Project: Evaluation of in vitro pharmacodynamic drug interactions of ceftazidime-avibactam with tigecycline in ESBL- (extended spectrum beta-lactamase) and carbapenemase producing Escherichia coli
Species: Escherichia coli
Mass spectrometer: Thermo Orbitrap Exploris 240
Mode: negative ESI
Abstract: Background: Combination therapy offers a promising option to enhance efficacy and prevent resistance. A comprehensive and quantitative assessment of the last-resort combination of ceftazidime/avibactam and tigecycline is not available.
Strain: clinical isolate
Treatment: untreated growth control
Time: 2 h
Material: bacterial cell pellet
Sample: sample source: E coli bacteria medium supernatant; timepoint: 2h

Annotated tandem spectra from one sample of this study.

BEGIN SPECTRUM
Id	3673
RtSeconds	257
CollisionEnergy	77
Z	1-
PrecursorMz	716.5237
78.959 14 (O3P-),
101.971 3,
116.947 3,
140.012 4,
162.993 3,
196.037 5 (C5H11NO5P-),
204.255 3,
253.219 8,
255.233 36 (C16H31O2-),
281.249 100 (C18H33O2-),
501.970 3
END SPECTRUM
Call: phosphatidylethanolamine; PE 16:0_18:1; C39H76NO8P; [M-H]-.

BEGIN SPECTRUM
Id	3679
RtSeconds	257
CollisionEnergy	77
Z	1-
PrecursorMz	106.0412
41.015 64,
54.905 4,
64.020 10 (C4H2N- (loss of CH2N2)),
65.015 12 (C3HN2- (loss of C2H3N)),
106.041 100 (precursor)
END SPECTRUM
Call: Ion C5H4N3-, likely [M-H]- of C5H5N3; structure open. Confidence 0.90.
Structure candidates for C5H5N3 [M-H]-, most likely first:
- 5-ethynyl-1H-imidazol-2-amine, C#Cc1cnc(N)[nH]1 0.11
- CC(CC#N)=NC#N (in silico) 0.04
- none of these 0.85

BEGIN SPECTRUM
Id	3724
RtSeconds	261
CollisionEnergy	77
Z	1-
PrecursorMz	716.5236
78.959 12 (O3P-),
130.157 4,
140.011 4 (C2H7NO4P-),
196.039 6,
255.233 37 (C16H31O2-),
281.249 100 (C18H33O2-)
END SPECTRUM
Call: Fragments are those of a phosphatidylethanolamine. Mass fits PE 16:0_18:1, C39H76NO8P, as [M-H]-. Chain lengths come from the fragments; sn-positions and double-bond positions are open.

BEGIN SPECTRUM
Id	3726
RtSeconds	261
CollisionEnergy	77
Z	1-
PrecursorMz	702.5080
78.959 17 (O3P-),
101.071 5,
113.974 5,
140.012 6 (C2H7NO4P-),
178.986 5,
255.233 42 (C16H31O2-),
267.233 100 (C17H31O2-),
267.267 7
END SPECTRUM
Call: Fragments are those of a phosphatidylethanolamine. Mass fits PE 16:0_17:1, C38H74NO8P, as [M-H]-.

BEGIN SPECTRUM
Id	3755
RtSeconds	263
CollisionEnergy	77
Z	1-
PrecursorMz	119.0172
59.967 9,
60.975 12 (CHOS- (loss of C3H6O)),
67.913 6,
76.970 56 (CHO2S- (loss of C3H6)),
101.007 6 (C4H5OS- (loss of H2O)),
119.017 100 (precursor)
END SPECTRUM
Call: Ion formula probably C4H7O2S-. Class: Sulfonyls. Confidence 0.51.

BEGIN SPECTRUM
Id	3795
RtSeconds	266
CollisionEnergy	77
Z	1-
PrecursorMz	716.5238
78.959 18 (O3P-),
103.971 4,
140.012 8 (C2H7NO4P-),
196.039 5,
253.216 4,
255.233 32 (C16H31O2-),
281.249 100 (C18H33O2-),
473.103 4,
476.873 5,
603.870 5
END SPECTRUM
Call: Lipid: PE 16:0_18:1 (C39H76NO8P, [M-H]-).

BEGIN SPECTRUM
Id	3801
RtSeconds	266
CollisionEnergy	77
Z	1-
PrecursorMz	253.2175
95.921 4,
113.907 4,
209.154 15 (C13H21O2- (loss of C3H8)),
222.079 4,
253.218 100 (precursor)
END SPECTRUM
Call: Ion formula C16H29O2-; adduct and structure open. Possibly formed in the source. Confidence 1.00.

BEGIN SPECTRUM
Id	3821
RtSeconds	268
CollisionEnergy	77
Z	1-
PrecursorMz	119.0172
58.020 5,
59.967 10,
60.975 9 (CHOS- (loss of C3H6O)),
76.970 58 (CHO2S- (loss of C3H6)),
101.007 9 (C4H5OS- (loss of H2O)),
119.017 100 (precursor)
END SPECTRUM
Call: Ion formula probably C4H7O2S-. Class: Sulfonyls. Confidence 0.51.

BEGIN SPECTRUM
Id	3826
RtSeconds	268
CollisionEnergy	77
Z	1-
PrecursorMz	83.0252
41.015 56,
54.060 11,
64.006 12 (C3N2-•),
83.025 100 (precursor)
END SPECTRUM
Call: Ion formula C3H3N2O-; adduct and structure open. Confidence 1.00.

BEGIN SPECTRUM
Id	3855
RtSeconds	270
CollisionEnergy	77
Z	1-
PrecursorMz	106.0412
41.015 20,
64.019 3 (C4H2N- (loss of CH2N2)),
65.014 7 (C3HN2- (loss of C2H3N)),
106.041 100 (precursor)
END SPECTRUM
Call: Ion C5H4N3-, likely [M-H]- of C5H5N3; structure open. Confidence 0.90.
Structure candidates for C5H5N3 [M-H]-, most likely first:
- 5-ethynyl-1H-imidazol-2-amine, C#Cc1cnc(N)[nH]1 0.11
- CC(CC#N)=NC#N (in silico) 0.04
- none of these 0.85

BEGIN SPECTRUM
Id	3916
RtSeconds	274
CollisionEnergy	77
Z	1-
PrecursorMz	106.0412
41.015 22,
65.015 19 (C3HN2- (loss of C2H3N)),
85.019 12,
106.041 100 (precursor)
END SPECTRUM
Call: Ion C5H4N3-, likely [M-H]- of C5H5N3; structure open. Confidence 0.90.

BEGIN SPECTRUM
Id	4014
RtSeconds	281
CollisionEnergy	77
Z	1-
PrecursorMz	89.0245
43.019 44 (C2H3O- (loss of CH2O2)),
55.937 19,
69.955 18,
89.025 100 (precursor)
END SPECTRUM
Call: Ion formula C3H5O3-; adduct and structure open. Confidence 1.00.
